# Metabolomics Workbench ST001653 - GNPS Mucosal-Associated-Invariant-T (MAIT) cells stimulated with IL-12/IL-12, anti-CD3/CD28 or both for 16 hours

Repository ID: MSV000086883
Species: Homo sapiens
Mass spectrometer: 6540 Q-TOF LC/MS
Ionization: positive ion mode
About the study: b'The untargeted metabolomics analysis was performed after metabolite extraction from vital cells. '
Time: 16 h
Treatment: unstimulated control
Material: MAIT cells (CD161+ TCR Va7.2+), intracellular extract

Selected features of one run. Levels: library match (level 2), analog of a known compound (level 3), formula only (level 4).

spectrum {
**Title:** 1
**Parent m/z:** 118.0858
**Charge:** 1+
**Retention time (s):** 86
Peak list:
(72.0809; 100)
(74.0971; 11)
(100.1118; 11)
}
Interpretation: Ion formula C5H12NO2+; adduct and structure open. Likely class: Carboxylic acids and derivatives.
Fragment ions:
72.0809 C4H10N+ (CH2O2 lost)
74.0971 C4H12N+ (CO2 lost)

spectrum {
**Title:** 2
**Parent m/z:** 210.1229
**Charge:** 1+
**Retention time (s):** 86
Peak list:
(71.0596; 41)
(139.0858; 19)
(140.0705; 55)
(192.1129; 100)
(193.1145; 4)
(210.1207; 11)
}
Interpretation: Likely formula C10H15N3O2 ([M+H]+, ion C10H16N3O2+).
Fragment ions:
71.0596 C3H7N2+
139.0858 C7H11N2O+ (C3H5NO lost)
140.0705 C7H10NO2+ (C3H6N2 lost)
192.1129 C10H14N3O+ (H2O lost)

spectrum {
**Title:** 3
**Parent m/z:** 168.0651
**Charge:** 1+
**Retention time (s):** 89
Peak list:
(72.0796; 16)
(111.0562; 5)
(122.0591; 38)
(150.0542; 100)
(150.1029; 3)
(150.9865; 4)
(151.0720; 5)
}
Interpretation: Likely formula C8H9NO3 ([M+H]+, ion C8H10NO3+).
Ranked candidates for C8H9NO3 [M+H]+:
Pyridoxal, Cc1ncc(CO)c(C=O)c1O 0.14
something else 0.86
Fragment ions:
122.0591 C7H8NO+ (CH2O2 lost)
150.0542 C8H8NO2+ (H2O lost)

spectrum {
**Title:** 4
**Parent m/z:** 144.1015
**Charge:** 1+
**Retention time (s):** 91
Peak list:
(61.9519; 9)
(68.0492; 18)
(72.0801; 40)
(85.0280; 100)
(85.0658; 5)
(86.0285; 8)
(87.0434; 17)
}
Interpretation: Ion formula C7H14NO2+; adduct and structure open.
Fragment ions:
68.0492 C4H6N+ (C3H8O2 lost)
72.0801 C4H10N+ (C3H4O2 lost)
85.0280 C4H5O2+ (C3H9N lost)
87.0434 C4H7O2+ (C3H7N lost)

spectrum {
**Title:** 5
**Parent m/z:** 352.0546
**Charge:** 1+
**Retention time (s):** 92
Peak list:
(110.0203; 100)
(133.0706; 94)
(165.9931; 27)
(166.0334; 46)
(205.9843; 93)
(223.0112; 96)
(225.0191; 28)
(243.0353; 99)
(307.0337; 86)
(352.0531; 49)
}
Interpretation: Level 4: C15H12F2N3O3S+.
Fragment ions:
205.9843 C7H4F2O3S+•
225.0191 C8H7N3O3S+•
243.0353 C13H5F2N2O+
307.0337 C14H9F2N2O2S+ (CH3NO lost)
352.0531 precursor

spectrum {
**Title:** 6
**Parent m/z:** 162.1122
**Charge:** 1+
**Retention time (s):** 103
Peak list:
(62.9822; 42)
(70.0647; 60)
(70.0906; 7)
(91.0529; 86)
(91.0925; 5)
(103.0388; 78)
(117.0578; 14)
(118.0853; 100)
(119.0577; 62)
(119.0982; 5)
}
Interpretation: Ion formula C7H16NO3+; adduct and structure open.
Fragment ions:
70.0647 C4H8N+ (C3H8O3 lost)
103.0388 C4H7O3+ (C3H9N lost)
118.0853 C5H12NO2+ (C2H4O lost)

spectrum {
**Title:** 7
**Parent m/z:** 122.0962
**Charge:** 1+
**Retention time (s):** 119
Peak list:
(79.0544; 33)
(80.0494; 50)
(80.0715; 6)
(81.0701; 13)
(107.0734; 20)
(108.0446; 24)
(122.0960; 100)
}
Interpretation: Likely formula C8H11N ([M+H]+, ion C8H12N+).
Ranked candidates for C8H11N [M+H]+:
2,4,6-Trimethylpyridine, Cc1cc(C)nc(C)c1 0.49
something else 0.51
Fragment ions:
79.0544 C6H7+ (C2H5N lost)
80.0494 C5H6N+ (C3H6 lost)
81.0701 C6H9+ (C2H3N lost)
107.0734 C7H9N+•
122.0960 precursor

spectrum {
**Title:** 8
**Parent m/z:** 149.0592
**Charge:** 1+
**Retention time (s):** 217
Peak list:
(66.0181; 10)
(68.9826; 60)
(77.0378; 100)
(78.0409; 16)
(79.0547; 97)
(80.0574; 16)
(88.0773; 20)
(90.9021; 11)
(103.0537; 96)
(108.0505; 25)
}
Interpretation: Likely formula C9H8O2 ([M+H]+, ion C9H9O2+).
Fragment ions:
77.0378 C6H5+ (C3H4O2 lost)
79.0547 C6H7+ (C3H2O2 lost)
103.0537 C8H7+ (CH2O2 lost)

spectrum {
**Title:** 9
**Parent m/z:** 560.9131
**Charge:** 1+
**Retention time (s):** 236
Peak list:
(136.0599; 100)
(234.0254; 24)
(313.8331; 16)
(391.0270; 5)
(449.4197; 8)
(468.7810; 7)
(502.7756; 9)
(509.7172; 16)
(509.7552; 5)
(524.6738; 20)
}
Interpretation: No confident match or formula.

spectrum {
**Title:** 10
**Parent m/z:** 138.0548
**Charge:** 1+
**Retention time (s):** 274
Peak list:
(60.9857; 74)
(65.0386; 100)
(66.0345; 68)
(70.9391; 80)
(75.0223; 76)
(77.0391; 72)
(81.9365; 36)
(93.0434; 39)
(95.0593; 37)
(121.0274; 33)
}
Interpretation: Ion formula C7H8NO2+; adduct and structure open.
Fragment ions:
65.0386 C5H5+ (C2H3NO2 lost)
66.0345 C4H4N+ (C3H4O2 lost)
77.0391 C6H5+ (CH3NO2 lost)
121.0274 C7H5O2+ (NH3 lost)

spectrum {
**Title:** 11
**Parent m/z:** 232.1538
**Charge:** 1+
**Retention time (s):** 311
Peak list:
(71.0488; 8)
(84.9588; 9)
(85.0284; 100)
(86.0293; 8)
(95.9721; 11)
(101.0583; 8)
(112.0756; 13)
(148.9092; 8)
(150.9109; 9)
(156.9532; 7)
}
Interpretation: Ion formula C11H22NO4+; adduct and structure open.
Fragment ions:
71.0488 C4H7O+
85.0284 C4H5O2+
112.0756 C6H10NO+

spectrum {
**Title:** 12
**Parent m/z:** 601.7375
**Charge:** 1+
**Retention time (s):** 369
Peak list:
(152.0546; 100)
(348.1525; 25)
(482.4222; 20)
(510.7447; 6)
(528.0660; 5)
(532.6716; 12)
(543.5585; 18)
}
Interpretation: No confident match or formula.

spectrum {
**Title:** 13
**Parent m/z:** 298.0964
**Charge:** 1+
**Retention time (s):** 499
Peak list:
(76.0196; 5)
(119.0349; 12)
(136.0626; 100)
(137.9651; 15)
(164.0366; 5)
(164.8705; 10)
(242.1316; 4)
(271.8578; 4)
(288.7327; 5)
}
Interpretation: Likely formula C11H15N5O3S ([M+H]+, ion C11H16N5O3S+).
Ranked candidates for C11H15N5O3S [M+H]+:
5'-methylthioadenosine, CSCC1OC(n2cnc3c(N)ncnc32)C(O)C1O 0.30
something else 0.70
Fragment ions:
119.0349 C5H3N4+
164.0366 C5H10NO3S+

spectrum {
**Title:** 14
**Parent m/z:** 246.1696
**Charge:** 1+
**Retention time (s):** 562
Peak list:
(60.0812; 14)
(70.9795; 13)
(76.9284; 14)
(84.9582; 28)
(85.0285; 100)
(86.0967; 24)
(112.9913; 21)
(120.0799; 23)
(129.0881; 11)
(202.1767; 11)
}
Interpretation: Ion formula C12H24NO4+; adduct and structure open.
Fragment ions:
60.0812 C3H10N+
85.0285 C4H5O2+
86.0967 C5H12N+
120.0799 C8H10N+

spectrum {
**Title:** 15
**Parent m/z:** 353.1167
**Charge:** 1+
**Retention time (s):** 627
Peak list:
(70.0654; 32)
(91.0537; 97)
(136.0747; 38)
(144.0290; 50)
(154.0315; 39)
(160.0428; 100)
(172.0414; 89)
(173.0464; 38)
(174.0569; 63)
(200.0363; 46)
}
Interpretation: Likely formula C16H20N2O5S ([M+H]+, ion C16H21N2O5S+).
Ranked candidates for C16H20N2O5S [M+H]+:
Benzylpenicilloic acid, CC1(C)SC(C(NC(=O)Cc2ccccc2)C(=O)O)NC1C(=O)O 0.33
CC1(C)C(C(=O)O)N2C(=O)C(NC(=O)Cc3ccccc3)C2[SH]1O 0.14
something else 0.53
Fragment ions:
70.0654 C4H8N+
91.0537 C7H7+
136.0747 C8H10NO+
144.0290 C5H6NO4+
154.0315 C7H8NOS+
160.0428 C6H10NO2S+
200.0363 C8H10NO3S+

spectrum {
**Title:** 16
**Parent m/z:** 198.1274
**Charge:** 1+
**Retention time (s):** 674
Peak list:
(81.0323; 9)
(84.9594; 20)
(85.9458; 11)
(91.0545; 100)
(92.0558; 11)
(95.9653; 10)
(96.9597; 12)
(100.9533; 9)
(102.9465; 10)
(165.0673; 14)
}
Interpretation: Ion formula C14H16N+; adduct and structure open.
Fragment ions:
91.0545 C7H7+

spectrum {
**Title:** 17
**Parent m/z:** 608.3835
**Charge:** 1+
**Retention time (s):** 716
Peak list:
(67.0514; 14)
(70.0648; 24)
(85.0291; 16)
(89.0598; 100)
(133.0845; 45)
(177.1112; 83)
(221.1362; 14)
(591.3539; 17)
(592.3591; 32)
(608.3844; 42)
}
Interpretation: Ion formula C26H58NO14+; adduct and structure open. Likely class: Organooxygen compounds.
Fragment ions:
85.0291 C4H5O2+
89.0598 C4H9O2+
177.1112 C8H17O4+
608.3844 precursor

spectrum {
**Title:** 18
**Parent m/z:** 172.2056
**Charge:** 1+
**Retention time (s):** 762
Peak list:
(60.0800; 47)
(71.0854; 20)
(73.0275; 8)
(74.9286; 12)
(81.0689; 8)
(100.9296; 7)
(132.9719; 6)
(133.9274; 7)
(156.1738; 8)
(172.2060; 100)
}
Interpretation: Likely formula C11H25N ([M+H]+, ion C11H26N+).
Ranked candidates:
Iproheptine, CC(C)CCCC(C)NC(C)C as [M+H]+ 0.45
octyltrimethylammonium ion, CCCCCCCC[N+](C)(C)C as [M]+ 0.06
something else 0.49
Fragment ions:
60.0800 C3H10N+
71.0854 C5H11+
156.1738 C10H22N+ (CH4 lost)
172.2060 precursor

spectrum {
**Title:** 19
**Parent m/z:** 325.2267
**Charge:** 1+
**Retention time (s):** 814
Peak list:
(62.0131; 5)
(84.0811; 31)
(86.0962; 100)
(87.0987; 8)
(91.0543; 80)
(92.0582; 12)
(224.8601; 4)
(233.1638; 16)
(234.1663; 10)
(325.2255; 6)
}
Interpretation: C21H29N2O, seen as [M]+. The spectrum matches Denatonium, CC[N+](CC)(CC(=O)Nc1c(C)cccc1C)Cc1ccccc1 (MSI level 2).
Fragment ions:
84.0811 C5H10N+
86.0962 C5H12N+
91.0543 C7H7+ benzyl/tropylium
233.1638 C14H21N2O+ (C7H8 lost)
325.2255 precursor

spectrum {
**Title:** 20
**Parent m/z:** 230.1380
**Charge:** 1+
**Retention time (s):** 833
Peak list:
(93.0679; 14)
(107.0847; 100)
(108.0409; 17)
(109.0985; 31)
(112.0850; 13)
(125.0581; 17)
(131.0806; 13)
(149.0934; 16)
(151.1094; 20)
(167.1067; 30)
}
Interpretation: Ion formula C11H20NO4+; adduct and structure open.
Fragment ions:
107.0847 C8H11+
167.1067 C10H15O2+ (CH5NO2 lost)

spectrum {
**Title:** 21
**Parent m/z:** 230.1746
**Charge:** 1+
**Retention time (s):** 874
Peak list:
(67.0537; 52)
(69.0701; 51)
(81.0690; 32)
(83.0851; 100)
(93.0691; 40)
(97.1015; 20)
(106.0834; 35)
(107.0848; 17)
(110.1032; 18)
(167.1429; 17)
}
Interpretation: Ion formula C12H24NO3+; adduct and structure open.
Fragment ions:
67.0537 C5H7+
69.0701 C5H9+
81.0690 C6H9+
83.0851 C6H11+
93.0691 C7H9+
97.1015 C7H13+
167.1429 C11H19O+ (CH5NO2 lost)

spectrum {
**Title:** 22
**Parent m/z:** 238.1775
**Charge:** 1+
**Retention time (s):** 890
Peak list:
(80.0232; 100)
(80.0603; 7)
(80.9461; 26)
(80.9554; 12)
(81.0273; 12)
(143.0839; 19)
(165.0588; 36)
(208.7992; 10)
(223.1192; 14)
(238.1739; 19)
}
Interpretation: Ion formula C12H25NNaO2+; adduct and structure open. This ion alone may not settle the call.

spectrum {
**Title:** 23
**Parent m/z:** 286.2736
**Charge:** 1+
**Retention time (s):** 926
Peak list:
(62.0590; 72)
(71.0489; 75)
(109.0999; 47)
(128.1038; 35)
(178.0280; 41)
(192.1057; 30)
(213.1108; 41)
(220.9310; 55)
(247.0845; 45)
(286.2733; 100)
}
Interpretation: N-acylethanolamine; NAE 15:0; C17H35NO2; [M+H]+.
Fragment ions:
62.0590 C2H8NO+
71.0489 C4H7O+
286.2733 precursor

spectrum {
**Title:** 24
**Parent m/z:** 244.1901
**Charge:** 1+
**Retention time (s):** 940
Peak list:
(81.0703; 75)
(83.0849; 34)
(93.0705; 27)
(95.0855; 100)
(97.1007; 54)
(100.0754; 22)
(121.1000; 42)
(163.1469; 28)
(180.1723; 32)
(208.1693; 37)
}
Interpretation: Ion formula C13H26NO3+; adduct and structure open.
Fragment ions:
81.0703 C6H9+
83.0849 C6H11+
93.0705 C7H9+
95.0855 C7H11+
97.1007 C7H13+
100.0754 C5H10NO+
121.1000 C9H13+
208.1693 C13H22NO+ (2 H2O lost)

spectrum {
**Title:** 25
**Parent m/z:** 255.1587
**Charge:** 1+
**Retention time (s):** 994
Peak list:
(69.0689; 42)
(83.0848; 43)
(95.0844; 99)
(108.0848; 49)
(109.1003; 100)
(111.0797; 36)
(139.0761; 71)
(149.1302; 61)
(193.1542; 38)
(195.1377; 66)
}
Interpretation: Ion formula C14H23O4+; adduct and structure open.
Fragment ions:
69.0689 C5H9+
83.0848 C6H11+
95.0844 C7H11+
109.1003 C8H13+
111.0797 C7H11O+
139.0761 C8H11O2+
195.1377 C12H19O2+ (C2H4O2 lost)

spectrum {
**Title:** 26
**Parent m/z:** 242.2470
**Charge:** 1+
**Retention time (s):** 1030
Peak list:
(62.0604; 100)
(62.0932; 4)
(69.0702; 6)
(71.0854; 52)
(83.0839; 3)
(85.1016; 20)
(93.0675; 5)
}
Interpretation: Ion formula C15H32NO+; adduct and structure open.
Ranked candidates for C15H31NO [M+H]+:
2-(tridec-1-enylamino)ethanol, CCCCCCCCCCCC=CNCCO 0.13
something else 0.87
Fragment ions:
62.0604 C2H8NO+
69.0702 C5H9+
71.0854 C5H11+
85.1016 C6H13+

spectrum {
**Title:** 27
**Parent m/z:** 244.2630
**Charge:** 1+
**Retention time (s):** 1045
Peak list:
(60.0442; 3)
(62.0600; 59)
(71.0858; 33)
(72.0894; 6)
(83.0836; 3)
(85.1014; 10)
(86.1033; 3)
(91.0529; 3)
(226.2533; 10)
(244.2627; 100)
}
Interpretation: Likely formula C15H33NO ([M+H]+, ion C15H34NO+).
Ranked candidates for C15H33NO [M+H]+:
2-(tridecan-2-ylamino)ethanol, CCCCCCCCCCCC(C)NCCO 0.20
1-(tridecan-2-ylamino)ethanol, CCCCCCCCCCCC(C)NC(C)O 0.07
something else 0.73
Fragment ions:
60.0442 C2H6NO+
62.0600 C2H8NO+
71.0858 C5H11+
85.1014 C6H13+
226.2533 C15H32N+ (H2O lost)
244.2627 precursor

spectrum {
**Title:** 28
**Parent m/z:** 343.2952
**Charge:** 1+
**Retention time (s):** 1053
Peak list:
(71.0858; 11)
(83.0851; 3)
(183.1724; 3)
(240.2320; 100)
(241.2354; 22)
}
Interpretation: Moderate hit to Lauramidopropyl betaine, CCCCCCCCCCCC(=O)NCCC[N+](C)(C)CC(=O)[O-]; C19H38N2O3 as [M+H]+. The formula is firmer than the structure. Chain, branch and double-bond positions are not determined.
Fragment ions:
71.0858 C5H11+
83.0851 C6H11+
240.2320 C15H30NO+

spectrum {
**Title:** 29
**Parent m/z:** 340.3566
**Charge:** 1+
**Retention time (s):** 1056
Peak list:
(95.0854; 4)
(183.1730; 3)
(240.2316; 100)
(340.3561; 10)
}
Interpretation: Likely formula C22H45NO ([M+H]+, ion C22H46NO+).
Ranked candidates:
CCCCCCCCCC[N+](C)(C)CCCCCCCCC(C)=O as [M]+ (in silico) 0.05
Docosanamide, CCCCCCCCCCCCCCCCCCCCCC(N)=O as [M+H]+ 0.03
N-dodecyldecanamide, CCCCCCCCCCCCNC(=O)CCCCCCCCC as [M+H]+ 0.03
something else 0.89
Fragment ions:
240.2316 C15H30NO+
340.3561 precursor

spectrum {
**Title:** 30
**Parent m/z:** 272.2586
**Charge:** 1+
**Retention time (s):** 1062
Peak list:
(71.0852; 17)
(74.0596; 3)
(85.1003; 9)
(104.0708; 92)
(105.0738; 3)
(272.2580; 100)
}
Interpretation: Ion formula C16H34NO2+; adduct and structure open.
Ranked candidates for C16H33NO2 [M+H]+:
2-(Dodecyldimethylammonio)acetate, CCCCCCCCCCCC[N+](C)(C)CC(=O)[O-] 0.30
something else 0.70
Fragment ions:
71.0852 C5H11+
85.1003 C6H13+
104.0708 C4H10NO2+
272.2580 precursor
